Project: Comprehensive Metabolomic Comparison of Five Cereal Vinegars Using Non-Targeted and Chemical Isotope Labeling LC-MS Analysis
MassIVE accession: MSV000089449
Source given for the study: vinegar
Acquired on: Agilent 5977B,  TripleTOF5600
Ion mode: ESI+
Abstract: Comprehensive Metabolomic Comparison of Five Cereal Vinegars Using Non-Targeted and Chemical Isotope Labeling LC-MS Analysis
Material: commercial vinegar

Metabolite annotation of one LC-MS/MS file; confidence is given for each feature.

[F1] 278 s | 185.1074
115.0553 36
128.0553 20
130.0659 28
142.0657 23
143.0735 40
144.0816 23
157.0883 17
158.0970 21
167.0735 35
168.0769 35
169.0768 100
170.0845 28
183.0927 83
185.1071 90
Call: Ion C12H13N2+, likely [M+H]+ of C12H12N2; structure open. Confidence 0.99.
Fragment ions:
- 115.0553: C9H7+ (loss of C3H6N2)
- 130.0659: C9H8N+ (loss of C3H5N)
- 142.0657: C10H8N+ (loss of C2H5N)
- 143.0735: C10H9N+•
- 144.0816: C10H10N+ (loss of C2H3N)
- 157.0883: C11H11N+•
- 158.0970: C11H12N+ (loss of HCN)
- 167.0735: C12H9N+•
- 169.0768: C11H9N2+ (loss of CH4)
- 170.0845: C11H10N2+•
- 185.1071: C12H13N2+ precursor

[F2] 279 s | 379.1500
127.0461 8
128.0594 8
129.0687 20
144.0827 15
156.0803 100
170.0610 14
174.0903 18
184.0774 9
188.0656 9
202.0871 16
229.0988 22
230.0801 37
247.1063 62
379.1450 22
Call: Ion C18H23N2O7+, likely [M+H]+ of C18H22N2O7; structure open. Confidence 0.95.
Fragment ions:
- 129.0687: C10H9+
- 156.0803: C11H10N+
- 170.0610: C11H8NO+
- 174.0903: C11H12NO+
- 202.0871: C12H12NO2+
- 229.0988: C13H13N2O2+
- 230.0801: C13H12NO3+
- 247.1063: C13H15N2O3+

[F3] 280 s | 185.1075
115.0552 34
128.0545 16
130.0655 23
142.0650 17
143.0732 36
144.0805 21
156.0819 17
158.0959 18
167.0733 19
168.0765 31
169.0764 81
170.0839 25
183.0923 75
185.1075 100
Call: Ion C12H13N2+, likely [M+H]+ of C12H12N2; structure open. Confidence 0.99.
Fragment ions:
- 115.0552: C9H7+ (loss of C3H6N2)
- 130.0655: C9H8N+ (loss of C3H5N)
- 142.0650: C10H8N+ (loss of C2H5N)
- 143.0732: C10H9N+•
- 144.0805: C10H10N+ (loss of C2H3N)
- 156.0819: C11H10N+ (loss of CH3N)
- 158.0959: C11H12N+ (loss of HCN)
- 167.0733: C12H9N+•
- 169.0764: C11H9N2+ (loss of CH4)
- 170.0839: C11H10N2+•
- 185.1075: C12H13N2+ precursor

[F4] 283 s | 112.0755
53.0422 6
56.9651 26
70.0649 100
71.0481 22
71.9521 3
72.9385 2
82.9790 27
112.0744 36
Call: Ion formula C6H10NO+; adduct and structure open. Confidence 0.99.
Candidates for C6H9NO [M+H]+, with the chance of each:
- N-Acetyl-2,3-dihydro-1H-pyrrole, CC(=O)N1C=CCC1: 0.06
- Cc1nc(C)c(C)o1: 0.05
- something else: 0.89
Fragment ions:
- 70.0649: C4H8N+ (loss of C2H2O)
- 71.0481: C4H7O+ (loss of C2H3N)
- 112.0744: C6H10NO+ precursor

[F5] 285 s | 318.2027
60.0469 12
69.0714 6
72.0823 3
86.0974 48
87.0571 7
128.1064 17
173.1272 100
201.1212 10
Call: Ion C14H28N3O5+, likely [M+H]+ of C14H27N3O5; structure open. Likely class: Carboxylic acids and derivatives. Confidence 0.98.
Candidates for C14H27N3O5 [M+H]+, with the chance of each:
- Ser-Ile-Val, CCC(C)C(NC(=O)C(N)CO)C(=O)NC(C(=O)O)C(C)C: 0.29
- Ser-Leu-Val, CC(C)CC(NC(=O)C(N)CO)C(=O)NC(C(=O)O)C(C)C: 0.11
- something else: 0.60
Fragment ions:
- 86.0974: C5H12N+
- 128.1064: C7H14NO+
- 173.1272: C8H17N2O2+

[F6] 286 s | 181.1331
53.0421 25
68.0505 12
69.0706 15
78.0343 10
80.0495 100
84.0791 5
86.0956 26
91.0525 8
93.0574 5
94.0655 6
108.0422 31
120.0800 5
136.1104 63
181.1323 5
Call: Ion C10H17N2O+, likely [M+H]+ of C10H16N2O; structure open. Confidence 0.99.
Candidates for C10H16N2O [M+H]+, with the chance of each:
- NCCCCCn1cccc1C=O (in silico): 0.16
- something else: 0.84
Fragment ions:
- 68.0505: C4H6N+
- 69.0706: C5H9+
- 78.0343: C5H4N+
- 80.0495: C5H6N+
- 86.0956: C5H12N+ (loss of C5H5NO)
- 94.0655: C6H8N+ (loss of C4H9NO)
- 120.0800: C8H10N+ (loss of C2H7NO)
- 181.1323: C10H17N2O+ precursor

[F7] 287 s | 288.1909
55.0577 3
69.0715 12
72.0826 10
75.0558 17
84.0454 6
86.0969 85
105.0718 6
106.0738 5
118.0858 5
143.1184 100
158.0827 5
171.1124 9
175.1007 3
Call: Ion C13H26N3O4+, likely [M+H]+ of C13H25N3O4; structure open. Confidence 0.96.
Candidates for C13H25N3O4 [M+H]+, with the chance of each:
- Gly-Ile-Val, CCC(C)C(NC(=O)CN)C(=O)NC(C(=O)O)C(C)C: 0.23
- Gly-Leu-Val, CC(C)CC(NC(=O)CN)C(=O)NC(C(=O)O)C(C)C: 0.07
- something else: 0.70
Fragment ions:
- 75.0558: C2H7N2O+
- 84.0454: C4H6NO+
- 86.0969: C5H12N+
- 118.0858: C5H12NO2+
- 143.1184: C7H15N2O+
- 171.1124: C8H15N2O2+

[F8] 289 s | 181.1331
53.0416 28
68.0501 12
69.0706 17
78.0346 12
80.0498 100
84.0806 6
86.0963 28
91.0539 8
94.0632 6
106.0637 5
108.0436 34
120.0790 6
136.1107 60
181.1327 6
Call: Ion C10H17N2O+, likely [M+H]+ of C10H16N2O; structure open. Confidence 0.99.
Candidates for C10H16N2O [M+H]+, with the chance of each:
- NCCCCCn1cccc1C=O (in silico): 0.16
- something else: 0.84
Fragment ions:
- 68.0501: C4H6N+
- 69.0706: C5H9+
- 78.0346: C5H4N+
- 80.0498: C5H6N+
- 84.0806: C5H10N+ (loss of C5H7NO)
- 86.0963: C5H12N+ (loss of C5H5NO)
- 91.0539: C7H7+ (loss of C3H10N2O)
- 108.0436: C6H6NO+ (loss of C4H11N)
- 181.1327: C10H17N2O+ precursor

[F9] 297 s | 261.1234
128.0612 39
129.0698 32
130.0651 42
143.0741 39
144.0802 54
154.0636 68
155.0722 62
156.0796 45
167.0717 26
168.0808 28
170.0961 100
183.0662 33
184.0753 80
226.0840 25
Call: Level 4: C14H16N2O3 | [M+H]+.
Fragment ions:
- 128.0612: C10H8+•
- 129.0698: C10H9+
- 130.0651: C9H8N+
- 143.0741: C10H9N+•
- 144.0802: C10H10N+
- 154.0636: C8H10O3+•
- 155.0722: C11H9N+•
- 167.0717: C12H9N+•
- 168.0808: C12H10N+ (loss of C2H7NO3)
- 170.0961: C12H12N+ (loss of C2H5NO3)
- 184.0753: C12H10NO+ (loss of C2H7NO2)

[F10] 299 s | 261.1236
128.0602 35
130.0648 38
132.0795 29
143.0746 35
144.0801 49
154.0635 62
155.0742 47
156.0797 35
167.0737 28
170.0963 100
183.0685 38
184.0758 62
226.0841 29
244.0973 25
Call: Formula only (level 4): C14H16N2O3, [M+H]+.
Fragment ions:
- 130.0648: C9H8N+
- 144.0801: C10H10N+
- 154.0635: C8H10O3+•
- 156.0797: C11H10N+
- 167.0737: C12H9N+•
- 170.0963: C12H12N+ (loss of C2H5NO3)
- 183.0685: C12H9NO+•
- 184.0758: C12H10NO+ (loss of C2H7NO2)
- 244.0973: C14H14NO3+ (loss of NH3)

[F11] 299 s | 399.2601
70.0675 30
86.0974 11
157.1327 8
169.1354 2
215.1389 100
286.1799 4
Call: Ion C19H35N4O5+, likely [M+H]+ of C19H34N4O5; structure open. Likely class: Polypeptides. Confidence 0.99.
Candidates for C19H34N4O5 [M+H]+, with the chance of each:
- CCC(C)C(N)C(=O)NC(C)C(=O)N1CCCC1C(=O)NC(C(=O)O)C(C)C (in silico): 0.15
- something else: 0.85
Fragment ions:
- 86.0974: C5H12N+
- 157.1327: C8H17N2O+
- 215.1389: C10H19N2O3+

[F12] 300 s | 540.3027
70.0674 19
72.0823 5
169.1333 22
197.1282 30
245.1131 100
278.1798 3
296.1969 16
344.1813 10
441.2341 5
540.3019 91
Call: Ion C25H42N5O8+, likely [M+H]+ of C25H41N5O8; structure open. Confidence 1.00.
Candidates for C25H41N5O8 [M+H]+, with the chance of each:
- CC(C)C(N)C(=O)N1CCCC1C(=O)NC(C(=O)N1CCCC1C(=O)NC(CCC(=O)O)C(=O)O)C(C)C (in silico): 0.17
- something else: 0.83
Fragment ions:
- 169.1333: C9H17N2O+
- 197.1282: C10H17N2O2+
- 245.1131: C10H17N2O5+
- 296.1969: C15H26N3O3+
- 344.1813: C15H26N3O6+
- 441.2341: C20H33N4O7+ (loss of C5H9NO)
- 540.3019: C25H42N5O8+ precursor
